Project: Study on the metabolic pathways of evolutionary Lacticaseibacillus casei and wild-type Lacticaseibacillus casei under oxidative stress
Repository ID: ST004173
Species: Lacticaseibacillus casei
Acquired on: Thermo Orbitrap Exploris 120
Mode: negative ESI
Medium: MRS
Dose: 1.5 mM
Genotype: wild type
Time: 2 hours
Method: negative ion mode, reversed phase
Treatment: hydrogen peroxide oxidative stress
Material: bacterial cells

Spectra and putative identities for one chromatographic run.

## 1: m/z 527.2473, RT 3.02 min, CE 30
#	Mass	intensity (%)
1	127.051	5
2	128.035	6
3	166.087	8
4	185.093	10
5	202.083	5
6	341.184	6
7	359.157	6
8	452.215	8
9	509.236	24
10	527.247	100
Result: Ion C22H35N6O9-, likely [M-H]- of C22H36N6O9; structure open. Class: Polypeptides.
Peak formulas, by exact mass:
  127.051: C5H7N2O2-
  128.035: C5H6NO3-
  166.087: C9H12NO2-
  185.093: C8H13N2O3-
  202.083: C7H12N3O4-
  341.184: C17H27NO6-•
  359.157: C14H23N4O7- loss of C8H12N2O2
  452.215: C20H30N5O7- loss of C2H5NO2
  509.236: C22H33N6O8- loss of H2O
  527.247: C22H35N6O9- precursor

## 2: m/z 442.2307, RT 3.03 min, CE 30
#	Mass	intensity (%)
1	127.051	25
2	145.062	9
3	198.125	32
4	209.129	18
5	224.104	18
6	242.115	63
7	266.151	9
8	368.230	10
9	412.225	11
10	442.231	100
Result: Ion C19H32N5O7-, likely [M-H]- of C19H33N5O7; structure open.
Peak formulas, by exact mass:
  127.051: C5H7N2O2-
  145.062: C5H9N2O3-
  198.125: C9H16N3O2-
  209.129: C11H17N2O2-
  224.104: C10H14N3O3-
  242.115: C10H16N3O4-
  266.151: C13H20N3O3- loss of C6H12N2O4
  368.230: C17H30N5O4- loss of C2H2O3
  442.231: C19H32N5O7- precursor

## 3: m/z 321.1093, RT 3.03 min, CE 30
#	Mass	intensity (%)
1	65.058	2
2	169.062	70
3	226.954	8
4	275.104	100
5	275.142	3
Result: Ion formula C15H17N2O6-; adduct and structure open. Class: Carboxylic acids and derivatives.
Peak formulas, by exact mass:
  169.062: C7H9N2O3- loss of C8H8O3
  275.104: C14H15N2O4- loss of CH2O2

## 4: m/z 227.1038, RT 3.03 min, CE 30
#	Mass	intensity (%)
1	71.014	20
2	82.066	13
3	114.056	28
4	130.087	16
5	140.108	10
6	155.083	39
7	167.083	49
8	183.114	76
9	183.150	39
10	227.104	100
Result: Ion formula C10H15N2O4-; adduct and structure open. Class: Carboxylic acids and derivatives.
Peak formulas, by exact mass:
  71.014: C3H3O2- loss of C7H12N2O2
  82.066: C5H8N- loss of C5H7NO4
  114.056: C5H8NO2- loss of C5H7NO2
  130.087: C6H12NO2- loss of C4H3NO2
  140.108: C8H14NO- loss of C2HNO3
  155.083: C7H11N2O2- loss of C3H4O2
  167.083: C8H11N2O2- loss of C2H4O2
  183.114: C9H15N2O2- loss of CO2
  227.104: C10H15N2O4- precursor

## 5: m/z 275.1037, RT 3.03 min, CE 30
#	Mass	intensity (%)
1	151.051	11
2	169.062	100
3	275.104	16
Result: Ion formula C14H15N2O4-; adduct and structure open. Class: Carboxylic acids and derivatives.
Peak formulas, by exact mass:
  151.051: C7H7N2O2- loss of C7H8O2
  169.062: C7H9N2O3- loss of C7H6O
  275.104: C14H15N2O4- precursor

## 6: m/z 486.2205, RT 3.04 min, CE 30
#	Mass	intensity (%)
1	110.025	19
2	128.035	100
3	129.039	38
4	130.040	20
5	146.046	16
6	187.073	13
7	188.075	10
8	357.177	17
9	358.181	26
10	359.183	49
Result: Ion formula C20H32N5O9-; adduct and structure open. Possibly formed in the source.
Peak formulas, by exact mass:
  110.025: C5H4NO2-
  128.035: C5H6NO3-
  146.046: C5H8NO4-
  187.073: C7H11N2O4-
  357.177: C15H25N4O6- loss of C5H7NO3
  359.183: C16H27N2O7- loss of C4H5N3O2

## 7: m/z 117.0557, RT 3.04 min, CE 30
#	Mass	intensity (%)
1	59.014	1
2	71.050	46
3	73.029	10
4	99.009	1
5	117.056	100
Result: Ion formula C5H9O3-; adduct and structure open. Class: Fatty Acyls.
Peak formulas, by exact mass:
  71.050: C4H7O- loss of CH2O2
  73.029: C3H5O2- loss of C2H4O
  117.056: C5H9O3- precursor

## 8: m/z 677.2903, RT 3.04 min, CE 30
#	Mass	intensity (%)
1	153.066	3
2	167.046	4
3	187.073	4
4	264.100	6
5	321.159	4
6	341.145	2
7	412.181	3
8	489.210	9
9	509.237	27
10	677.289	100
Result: Ion C29H41N8O11-, likely [M-H]- of C29H42N8O11; structure open. Class: Polypeptides.
Peak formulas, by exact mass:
  153.066: C5H7N5O-•
  167.046: C7H7N2O3-
  187.073: C7H11N2O4-
  321.159: C16H17N8-
  341.145: C13H25O10-
  412.181: C12H26N7O9-
  509.237: C22H33N6O8- loss of C7H8N2O3
  677.289: C29H41N8O11- precursor

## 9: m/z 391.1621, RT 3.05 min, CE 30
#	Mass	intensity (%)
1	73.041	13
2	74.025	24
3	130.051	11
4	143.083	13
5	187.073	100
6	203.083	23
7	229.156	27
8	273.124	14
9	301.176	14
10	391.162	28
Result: Ion formula C18H23N4O6-; adduct and structure open. Class: Carboxylic acids and derivatives.
Peak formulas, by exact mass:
  73.041: C2H5N2O-
  74.025: C2H4NO2-
  130.051: C5H8NO3-
  143.083: C6H11N2O2-
  187.073: C7H11N2O4-
  203.083: C11H11N2O2- loss of C7H12N2O4
  273.124: C15H17N2O3- loss of C3H6N2O3
  391.162: C18H23N4O6- precursor

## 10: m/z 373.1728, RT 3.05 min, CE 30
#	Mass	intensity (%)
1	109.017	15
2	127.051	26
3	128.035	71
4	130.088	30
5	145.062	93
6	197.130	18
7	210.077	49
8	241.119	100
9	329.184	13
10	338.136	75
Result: Ion C15H25N4O7-, likely [M-H]- of C15H26N4O7; structure open.
Peak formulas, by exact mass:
  109.017: C5H3NO2-•
  127.051: C5H7N2O2-
  128.035: C5H6NO3-
  130.088: C6H12NO2-
  145.062: C5H9N2O3-
  197.130: C10H17N2O2- loss of C5H8N2O5
  210.077: C10H12NO4- loss of C5H13N3O3
  241.119: C11H17N2O4- loss of C4H8N2O3
  338.136: C15H20N3O6- loss of H2O + NH3

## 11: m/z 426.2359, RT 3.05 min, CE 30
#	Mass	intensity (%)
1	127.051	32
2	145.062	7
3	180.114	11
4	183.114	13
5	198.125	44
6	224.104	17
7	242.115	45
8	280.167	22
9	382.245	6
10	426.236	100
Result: Ion C19H32N5O6-, likely [M-H]- of C19H33N5O6; structure open. Class: Polypeptides.
Peak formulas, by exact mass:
  127.051: C5H7N2O2-
  145.062: C5H9N2O3-
  180.114: C9H14N3O-
  183.114: C9H15N2O2-
  198.125: C9H16N3O2-
  224.104: C10H14N3O3-
  242.115: C10H16N3O4- loss of C9H16N2O2
  280.167: C14H22N3O3- loss of C5H10N2O3
  382.245: C18H32N5O4- loss of CO2
  426.236: C19H32N5O6- precursor

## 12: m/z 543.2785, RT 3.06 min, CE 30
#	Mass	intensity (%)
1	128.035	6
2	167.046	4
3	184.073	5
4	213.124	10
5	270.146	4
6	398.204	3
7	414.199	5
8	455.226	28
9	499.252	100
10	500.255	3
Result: Ion C23H39N6O9-, likely [M-H]- of C23H40N6O9; structure open. Class: Carboxylic acids and derivatives.
Peak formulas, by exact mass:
  128.035: C5H6NO3-
  184.073: C7H10N3O3-
  213.124: C10H17N2O3-
  414.199: C17H28N5O7- loss of C6H11NO2
  455.226: C19H31N6O7- loss of C4H8O2
  499.252: C21H35N6O8- loss of C2H4O
Chance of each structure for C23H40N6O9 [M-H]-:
  CC(C)C(NC(=O)C1CCCN1C(=O)C(NC(=O)C(CCC(N)=O)NC(=O)C(N)C(C)O)C(C)O)C(=O)O (in silico), p=0.15
  not listed, p=0.85

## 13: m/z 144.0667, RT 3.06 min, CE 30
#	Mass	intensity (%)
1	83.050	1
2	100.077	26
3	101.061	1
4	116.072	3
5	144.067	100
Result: Ion C6H10NO3-, likely [M-H]- of C6H11NO3; structure open.
Peak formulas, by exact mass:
  100.077: C5H10NO- loss of CO2
  101.061: C5H9O2- loss of HNCO
  116.072: C5H10NO2- loss of CO
  144.067: C6H10NO3- precursor
Chance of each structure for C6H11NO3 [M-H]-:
  2-formamido-3-methylbutanoic acid, CC(C)C(NC=O)C(=O)O, p=0.09
  3-amino-4-methyl-2-oxopentanoic acid, CC(C)C(N)C(=O)C(=O)O, p=0.08
  not listed, p=0.83

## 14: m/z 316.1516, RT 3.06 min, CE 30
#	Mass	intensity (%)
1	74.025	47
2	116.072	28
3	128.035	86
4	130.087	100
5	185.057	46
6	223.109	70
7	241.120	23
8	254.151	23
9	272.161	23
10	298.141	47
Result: Ion C13H22N3O6-, likely [M-H]- of C13H23N3O6; structure open.
Peak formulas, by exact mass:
  74.025: C2H4NO2-
  116.072: C5H10NO2-
  128.035: C5H6NO3- loss of C8H16N2O3
  130.087: C6H12NO2- loss of C7H10N2O4
  185.057: C7H9N2O4- loss of C6H13NO2
  223.109: C11H15N2O3- loss of C2H7NO3
  241.120: C11H17N2O4- loss of C2H5NO2
  254.151: C12H20N3O3- loss of CH2O3
  272.161: C12H22N3O4- loss of CO2
  298.141: C13H20N3O5- loss of H2O
Chance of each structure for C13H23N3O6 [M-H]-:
  Gly-Glu-Leu, CC(C)CC(NC(=O)C(CCC(=O)O)NC(=O)CN)C(=O)O, p=0.07
  Gly-Glu-Ile, CCC(C)C(NC(=O)C(CCC(=O)O)NC(=O)CN)C(=O)O, p=0.07
  not listed, p=0.86

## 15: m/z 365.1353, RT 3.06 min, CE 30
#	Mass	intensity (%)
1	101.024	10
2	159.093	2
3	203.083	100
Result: Ion C17H21N2O7-, likely [M-H]- of C17H22N2O7; structure open. Class: Carboxylic acids and derivatives.
Peak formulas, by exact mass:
  101.024: C4H5O3-
  203.083: C11H11N2O2- loss of C6H10O5
Chance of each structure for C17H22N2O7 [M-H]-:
  1-beta-D-Glucopyranosyl-L-tryptophan, NC(Cc1cn(C2OC(CO)C(O)C(O)C2O)c2ccccc12)C(=O)O, p=0.07
  N-(1-Deoxy-1-fructosyl)tryptophan, O=C(O)C(Cc1c[nH]c2ccccc12)NCC1(O)OC(CO)C(O)C1O, p=0.05
  NC(Cc1c[nH]c2ccccc12)C(=O)OCC1OC(O)C(O)C(O)C1O, p=0.05
  NC(Cc1c[nH]c2ccccc12)C(=O)OCC1OC(O)(CO)C(O)C1O, p=0.03
  NC(Cc1c[nH]c2ccccc12)C(=O)OC1C(O)OC(CO)C(O)C1O, p=0.03
  not listed, p=0.77

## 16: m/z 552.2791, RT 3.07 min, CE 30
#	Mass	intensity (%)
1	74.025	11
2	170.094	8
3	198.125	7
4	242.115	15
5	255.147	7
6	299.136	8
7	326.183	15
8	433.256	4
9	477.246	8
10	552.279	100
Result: Ion C24H38N7O8-, likely [M-H]- of C24H39N7O8; structure open. Class: Polypeptides.
Peak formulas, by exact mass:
  74.025: C2H4NO2-
  170.094: C7H12N3O2-
  198.125: C9H16N3O2-
  242.115: C10H16N3O4-
  255.147: C11H19N4O3-
  299.136: C12H19N4O5-
  326.183: C14H24N5O4-
  477.246: C22H33N6O6- loss of C2H5NO2
  552.279: C24H38N7O8- precursor
Chance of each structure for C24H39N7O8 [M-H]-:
  CC(NC(=O)C1CCCN1C(=O)CNC(=O)C(NC(=O)C1CCCN1C(=O)CN)C(C)C)C(=O)NCC(=O)O (in silico), p=0.21
  not listed, p=0.79

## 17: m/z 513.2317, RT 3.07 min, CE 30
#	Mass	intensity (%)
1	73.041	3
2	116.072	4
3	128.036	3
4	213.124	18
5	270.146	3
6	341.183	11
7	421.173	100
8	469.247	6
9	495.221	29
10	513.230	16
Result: Ion C21H33N6O9-, likely [M-H]- of C21H34N6O9; structure open. Class: Polypeptides.
Peak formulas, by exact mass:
  116.072: C5H10NO2-
  213.124: C10H17N2O3-
  341.183: C15H25N4O5- loss of C6H8N2O4
  421.173: C19H25N4O7- loss of C2H8N2O2
  495.221: C21H31N6O8- loss of H2O
  513.230: C21H33N6O9- precursor

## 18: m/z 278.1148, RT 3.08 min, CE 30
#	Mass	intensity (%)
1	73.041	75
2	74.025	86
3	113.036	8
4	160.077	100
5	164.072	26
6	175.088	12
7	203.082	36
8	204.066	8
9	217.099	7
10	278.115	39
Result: Ion formula C13H16N3O4-; adduct and structure open. Class: Carboxylic acids and derivatives.
Peak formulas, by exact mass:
  73.041: C2H5N2O-
  74.025: C2H4NO2-
  113.036: C4H5N2O2- loss of C9H11NO2
  160.077: C10H10NO- loss of C3H6N2O3
  164.072: C9H10NO2- loss of C4H6N2O2
  175.088: C10H11N2O- loss of C3H5NO3
  203.082: C11H11N2O2- loss of C2H5NO2
  204.066: C11H10NO3- loss of C2H6N2O
  217.099: C12H13N2O2- loss of CH3NO2
  278.115: C13H16N3O4- precursor

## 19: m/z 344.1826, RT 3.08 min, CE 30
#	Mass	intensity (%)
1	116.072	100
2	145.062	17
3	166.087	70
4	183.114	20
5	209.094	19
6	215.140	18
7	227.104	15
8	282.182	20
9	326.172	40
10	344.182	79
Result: Ion C15H26N3O6-, likely [M-H]- of C15H27N3O6; structure open. Class: Polypeptides.
Peak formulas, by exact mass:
  116.072: C5H10NO2-
  145.062: C5H9N2O3- loss of C10H17NO3
  166.087: C9H12NO2- loss of C6H14N2O4
  183.114: C9H15N2O2- loss of C6H11NO4
  209.094: C10H13N2O3- loss of C5H13NO3
  215.140: C10H19N2O3- loss of C5H7NO3
  227.104: C10H15N2O4- loss of C5H11NO2
  282.182: C14H24N3O3- loss of CH2O3
  326.172: C15H24N3O5- loss of H2O
  344.182: C15H26N3O6- precursor
Chance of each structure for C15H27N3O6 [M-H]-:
  Glu-Val-Val, CC(C)C(NC(=O)C(NC(=O)C(N)CCC(=O)O)C(C)C)C(=O)O, p=0.50
  not listed, p=0.50

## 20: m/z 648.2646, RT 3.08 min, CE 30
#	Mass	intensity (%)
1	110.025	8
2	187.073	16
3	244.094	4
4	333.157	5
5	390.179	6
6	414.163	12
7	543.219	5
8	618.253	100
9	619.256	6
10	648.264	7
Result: Ion C28H38N7O11-, likely [M-H]- of C28H39N7O11; structure open.
Peak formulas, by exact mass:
  110.025: C5H4NO2-
  187.073: C7H11N2O4-
  244.094: C9H14N3O5-
  333.157: C16H21N4O4-
  390.179: C18H24N5O5-
  414.163: C16H24N5O8-
  618.253: C27H36N7O10- loss of CH2O
  648.264: C28H38N7O11- precursor

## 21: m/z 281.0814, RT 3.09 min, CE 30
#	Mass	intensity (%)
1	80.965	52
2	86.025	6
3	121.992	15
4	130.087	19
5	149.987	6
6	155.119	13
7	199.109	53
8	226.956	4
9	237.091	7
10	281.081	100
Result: Ion C9H17N2O6S-, likely [M-H]- of C9H18N2O6S; structure open. Class: Carboxylic acids and derivatives.
Peak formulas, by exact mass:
  80.965: HO3S-
  86.025: C3H4NO2- loss of C6H13NO4S
  121.992: C2H4NO3S- loss of C7H13NO3
  130.087: C6H12NO2- loss of C3H5NO4S
  149.987: C3H4NO4S- loss of C6H13NO2
  155.119: C8H15N2O- loss of CH2O5S
  199.109: C9H15N2O3- loss of H2O3S
  237.091: C8H17N2O4S- loss of CO2
  281.081: C9H17N2O6S- precursor
Chance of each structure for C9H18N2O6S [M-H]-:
  2-[(2-amino-3-sulfopropanoyl)amino]-3-methylpentanoic acid, CCC(C)C(NC(=O)C(N)CS(=O)(=O)O)C(=O)O, p=0.26
  CC(C)CC(NC(=O)C(N)CS(=O)(=O)O)C(=O)O (in silico), p=0.08
  not listed, p=0.66

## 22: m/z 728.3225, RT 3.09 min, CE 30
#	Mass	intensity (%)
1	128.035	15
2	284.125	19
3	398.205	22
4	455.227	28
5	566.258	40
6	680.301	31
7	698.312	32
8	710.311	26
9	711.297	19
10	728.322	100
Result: Ion C29H46N9O13-, likely [M-H]- of C29H47N9O13; structure open.
Peak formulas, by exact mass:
  128.035: C5H6NO3-
  284.125: C12H18N3O5-
  398.205: C17H28N5O6-
  455.227: C19H31N6O7-
  680.301: C28H42N9O11- loss of CH4O2
  698.312: C28H44N9O12- loss of CH2O
  710.311: C29H44N9O12- loss of H2O
  711.297: C29H43N8O13- loss of NH3
  728.322: C29H46N9O13- precursor

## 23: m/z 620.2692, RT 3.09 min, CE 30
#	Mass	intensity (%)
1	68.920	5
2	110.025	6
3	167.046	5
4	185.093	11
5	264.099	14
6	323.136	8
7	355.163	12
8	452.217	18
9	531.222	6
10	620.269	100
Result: Ion C27H38N7O10-, likely [M-H]- of C27H39N7O10; structure open. Class: Polypeptides.
Peak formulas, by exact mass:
  110.025: C5H4NO2-
  167.046: C7H7N2O3-
  185.093: C8H13N2O3-
  264.099: C12H14N3O4-
  323.136: C14H19N4O5-
  355.163: C15H23N4O6-
  531.222: C24H31N6O8- loss of C3H7NO2
  620.269: C27H38N7O10- precursor
Chance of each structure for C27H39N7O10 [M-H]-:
  CC(NC(=O)C1CCCN1C(=O)CNC(=O)C1CC(O)CN1C(=O)C1CCCN1C(=O)CNC(=O)C1CCC(=O)N1)C(=O)O (in silico), p=0.20
  not listed, p=0.80

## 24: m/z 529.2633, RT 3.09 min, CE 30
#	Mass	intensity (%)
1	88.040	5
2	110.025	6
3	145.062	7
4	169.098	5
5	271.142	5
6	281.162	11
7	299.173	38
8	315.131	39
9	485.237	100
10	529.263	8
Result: Ion C22H37N6O9-, likely [M-H]- of C22H38N6O9; structure open. Class: Carboxylic acids and derivatives.
Peak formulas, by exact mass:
  88.040: C3H6NO2-
  110.025: C5H4NO2-
  145.062: C5H9N2O3-
  169.098: C8H13N2O2-
  271.142: C11H19N4O4-
  281.162: C13H21N4O3-
  299.173: C13H23N4O4-
  315.131: C12H19N4O6-
  485.237: C20H33N6O8- loss of C2H4O
  529.263: C22H37N6O9- precursor

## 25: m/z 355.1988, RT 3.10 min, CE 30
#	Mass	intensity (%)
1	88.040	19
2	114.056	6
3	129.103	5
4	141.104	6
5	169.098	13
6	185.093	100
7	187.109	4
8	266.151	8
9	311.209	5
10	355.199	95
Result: Ion C16H27N4O5-, likely [M-H]- of C16H28N4O5; structure open. Class: Polypeptides.
Peak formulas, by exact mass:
  88.040: C3H6NO2-
  114.056: C5H8NO2-
  129.103: C6H13N2O-
  141.104: C7H13N2O-
  169.098: C8H13N2O2- loss of C8H14N2O3
  185.093: C8H13N2O3- loss of C8H14N2O2
  266.151: C13H20N3O3- loss of C3H7NO2
  311.209: C15H27N4O3- loss of CO2
  355.199: C16H27N4O5- precursor
Chance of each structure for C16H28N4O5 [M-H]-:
  CCC(C)C(N)C(=O)NCC(=O)N1CCCC1C(=O)NC(C)C(=O)O (in silico), p=0.09
  CC(C)CC(N)C(=O)NCC(=O)N1CCCC1C(=O)NC(C)C(=O)O (in silico), p=0.05
  not listed, p=0.86

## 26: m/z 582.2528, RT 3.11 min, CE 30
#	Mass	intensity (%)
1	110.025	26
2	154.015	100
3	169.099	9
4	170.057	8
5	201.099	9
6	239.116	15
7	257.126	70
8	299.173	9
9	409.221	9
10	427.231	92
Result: Ion formula C24H36N7O10-; adduct and structure open.
Peak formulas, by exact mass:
  110.025: C5H4NO2-
  154.015: C6H4NO4-
  169.099: C8H13N2O2-
  170.057: C6H8N3O3-
  201.099: C7H13N4O3-
  257.126: C10H17N4O4-
  299.173: C13H23N4O4-
  409.221: C18H29N6O5- loss of C6H7NO5
  427.231: C18H31N6O6- loss of C6H5NO4

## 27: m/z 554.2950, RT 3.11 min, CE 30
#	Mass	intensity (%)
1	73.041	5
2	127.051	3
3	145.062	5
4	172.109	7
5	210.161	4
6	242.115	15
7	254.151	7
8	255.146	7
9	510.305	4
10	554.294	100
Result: Ion formula C24H40N7O8-; adduct and structure open. Class: Polypeptides.
Peak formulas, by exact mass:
  73.041: C2H5N2O-
  127.051: C5H7N2O2-
  145.062: C5H9N2O3-
  172.109: C7H14N3O2-
  210.161: C11H20N3O-
  242.115: C10H16N3O4-
  254.151: C12H20N3O3-
  255.146: C11H19N4O3-
  510.305: C23H40N7O6- loss of CO2
  554.294: C24H40N7O8- precursor

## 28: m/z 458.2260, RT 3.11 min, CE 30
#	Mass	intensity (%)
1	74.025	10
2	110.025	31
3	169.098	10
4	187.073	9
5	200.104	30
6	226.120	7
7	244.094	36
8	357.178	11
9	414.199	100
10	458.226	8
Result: Ion formula C19H32N5O8-; adduct and structure open. Class: Carboxylic acids and derivatives.
Peak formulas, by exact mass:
  74.025: C2H4NO2-
  110.025: C5H4NO2-
  169.098: C8H13N2O2-
  187.073: C7H11N2O4-
  200.104: C8H14N3O3-
  226.120: C10H16N3O3-
  244.094: C9H14N3O5-
  357.178: C15H25N4O6- loss of C4H7NO2
  414.199: C17H28N5O7- loss of C2H4O
  458.226: C19H32N5O8- precursor

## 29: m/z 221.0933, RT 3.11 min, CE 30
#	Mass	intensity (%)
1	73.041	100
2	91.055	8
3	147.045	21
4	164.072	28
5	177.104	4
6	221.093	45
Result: Ion formula C11H13N2O3-; adduct and structure open. Class: Carboxylic acids and derivatives.
Peak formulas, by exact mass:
  73.041: C2H5N2O- loss of C9H8O2
  91.055: C7H7- loss of C4H6N2O3
  147.045: C9H7O2- loss of C2H6N2O
  164.072: C9H10NO2- loss of C2H3NO
  177.104: C10H13N2O- loss of CO2
  221.093: C11H13N2O3- precursor

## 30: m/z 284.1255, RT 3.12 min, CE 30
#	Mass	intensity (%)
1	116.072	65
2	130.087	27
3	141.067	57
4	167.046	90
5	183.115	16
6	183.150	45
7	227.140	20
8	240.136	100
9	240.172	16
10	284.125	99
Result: Ion formula C12H18N3O5-; adduct and structure open. Class: Carboxylic acids and derivatives.
Peak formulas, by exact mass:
  116.072: C5H10NO2- loss of C7H8N2O3
  130.087: C6H12NO2- loss of C6H6N2O3
  141.067: C6H9N2O2- loss of C6H9NO3
  167.046: C7H7N2O3- loss of C5H11NO2
  240.136: C11H18N3O3- loss of CO2
  284.125: C12H18N3O5- precursor

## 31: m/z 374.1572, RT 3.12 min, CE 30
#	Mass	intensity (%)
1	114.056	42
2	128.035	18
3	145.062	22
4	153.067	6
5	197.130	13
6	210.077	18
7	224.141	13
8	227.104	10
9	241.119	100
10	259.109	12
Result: Ion C15H24N3O8-, likely [M-H]- of C15H25N3O8; structure open.
Peak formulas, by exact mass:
  114.056: C5H8NO2-
  128.035: C5H6NO3-
  145.062: C5H9N2O3-
  153.067: C7H9N2O2-
  197.130: C10H17N2O2- loss of C5H7NO6
  210.077: C10H12NO4- loss of C5H12N2O4
  224.141: C11H18N3O2- loss of C4H6O6
  227.104: C10H15N2O4- loss of C5H9NO4
  241.119: C11H17N2O4- loss of C4H7NO4
  259.109: C14H15N2O3- loss of CH9NO5

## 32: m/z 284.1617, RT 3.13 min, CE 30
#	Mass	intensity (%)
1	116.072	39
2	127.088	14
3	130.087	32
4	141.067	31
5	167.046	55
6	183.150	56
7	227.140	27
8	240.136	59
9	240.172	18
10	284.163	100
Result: Ion formula C13H22N3O4-; adduct and structure open. Possibly formed in the source.
Peak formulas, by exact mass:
  116.072: C5H10NO2- loss of C8H12N2O2
  127.088: C6H11N2O- loss of C7H11NO3
  130.087: C6H12NO2- loss of C7H10N2O2
  141.067: C6H9N2O2- loss of C7H13NO2
  167.046: C7H7N2O3- loss of C6H15NO
  183.150: C10H19N2O- loss of C3H3NO3
  227.140: C11H19N2O3- loss of C2H3NO
  240.136: C11H18N3O3- loss of C2H4O
  240.172: C12H22N3O2- loss of CO2
  284.163: C13H22N3O4- precursor

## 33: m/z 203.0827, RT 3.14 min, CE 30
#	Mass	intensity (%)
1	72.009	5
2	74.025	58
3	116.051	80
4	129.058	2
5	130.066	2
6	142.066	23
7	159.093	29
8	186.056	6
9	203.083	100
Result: [M-H]- of Tryptophan (C11H12N2O2); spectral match. NC(Cc1c[nH]c2ccccc12)C(=O)O. Class: Organoheterocyclic compounds / Indoles and derivatives.
Peak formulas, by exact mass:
  72.009: C2H2NO2- loss of C9H9N
  74.025: C2H4NO2- glycinate
  116.051: C8H6N- loss of C3H5NO2
  142.066: C10H8N- loss of CH3NO2
  159.093: C10H11N2- loss of CO2
  186.056: C11H8NO2- loss of NH3
  203.083: C11H11N2O2- precursor

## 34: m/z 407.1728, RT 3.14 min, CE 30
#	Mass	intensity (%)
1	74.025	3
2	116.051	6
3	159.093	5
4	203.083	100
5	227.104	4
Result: Ion formula C22H23N4O4-; adduct and structure open. Class: Carboxylic acids and derivatives.
Peak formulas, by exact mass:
  116.051: C8H6N-
  159.093: C10H11N2-
  203.083: C11H11N2O2-

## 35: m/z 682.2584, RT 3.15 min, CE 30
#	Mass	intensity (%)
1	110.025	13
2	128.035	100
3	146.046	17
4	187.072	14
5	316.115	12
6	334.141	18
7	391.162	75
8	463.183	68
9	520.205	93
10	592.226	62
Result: Ion C29H40N5O14-, likely [M-H]- of C29H41N5O14; structure open. Class: Carboxylic acids and derivatives.
Peak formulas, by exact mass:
  110.025: C5H4NO2-
  128.035: C5H6NO3-
  146.046: C5H8NO4-
  187.072: C7H11N2O4-
  316.115: C12H18N3O7-
  334.141: C16H20N3O5-
  391.162: C18H23N4O6-
  520.205: C23H30N5O9- loss of C6H10O5
  592.226: C26H34N5O11- loss of C3H6O3
Chance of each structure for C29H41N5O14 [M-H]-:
  O=C(O)CCC(NC(=O)CNC(=O)C1CC(O)CN1C(=O)C(Cc1ccccc1)NC(=O)CNCC(=O)C(O)C(O)C(O)CO)C(=O)O (in silico), p=0.21
  not listed, p=0.79

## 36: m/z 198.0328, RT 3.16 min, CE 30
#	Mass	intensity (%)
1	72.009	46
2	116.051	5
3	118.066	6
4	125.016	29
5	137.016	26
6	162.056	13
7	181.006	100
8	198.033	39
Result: Ion formula C9H9ClNO2-; adduct and structure open. Class: Carboxylic acids and derivatives.
Peak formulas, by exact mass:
  72.009: C2H2NO2- loss of C7H7Cl
  116.051: C8H6N- loss of CH3ClO2
  118.066: C8H8N- loss of CHClO2
  125.016: C7H6Cl- loss of C2H3NO2
  137.016: C8H6Cl- loss of CH3NO2
  162.056: C9H8NO2- loss of HCl
  181.006: C9H6ClO2- loss of NH3
  198.033: C9H9ClNO2- precursor

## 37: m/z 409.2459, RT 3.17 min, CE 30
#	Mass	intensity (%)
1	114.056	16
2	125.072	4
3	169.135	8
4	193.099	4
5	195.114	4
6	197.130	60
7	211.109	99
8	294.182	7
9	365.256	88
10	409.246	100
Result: Ion formula C20H33N4O5-; adduct and structure open. Class: Polypeptides.
Peak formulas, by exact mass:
  114.056: C5H8NO2-
  125.072: C6H9N2O-
  169.135: C9H17N2O-
  193.099: C10H13N2O2-
  195.114: C10H15N2O2-
  197.130: C10H17N2O2-
  211.109: C10H15N2O3- loss of C10H18N2O2
  294.182: C15H24N3O3- loss of C5H9NO2
  365.256: C19H33N4O3- loss of CO2
  409.246: C20H33N4O5- precursor

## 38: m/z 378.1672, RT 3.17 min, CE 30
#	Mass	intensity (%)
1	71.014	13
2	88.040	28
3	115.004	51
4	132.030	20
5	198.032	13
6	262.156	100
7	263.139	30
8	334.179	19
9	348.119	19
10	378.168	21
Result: Ion formula C18H24N3O6-; adduct and structure open. Class: Polypeptides.
Peak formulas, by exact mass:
  71.014: C3H3O2-
  88.040: C3H6NO2-
  115.004: C4H3O4-
  132.030: C4H6NO4-
  262.156: C14H20N3O2- loss of C4H4O4
  263.139: C14H19N2O3- loss of C4H5NO3
  348.119: C16H18N3O6- loss of C2H6
  378.168: C18H24N3O6- precursor
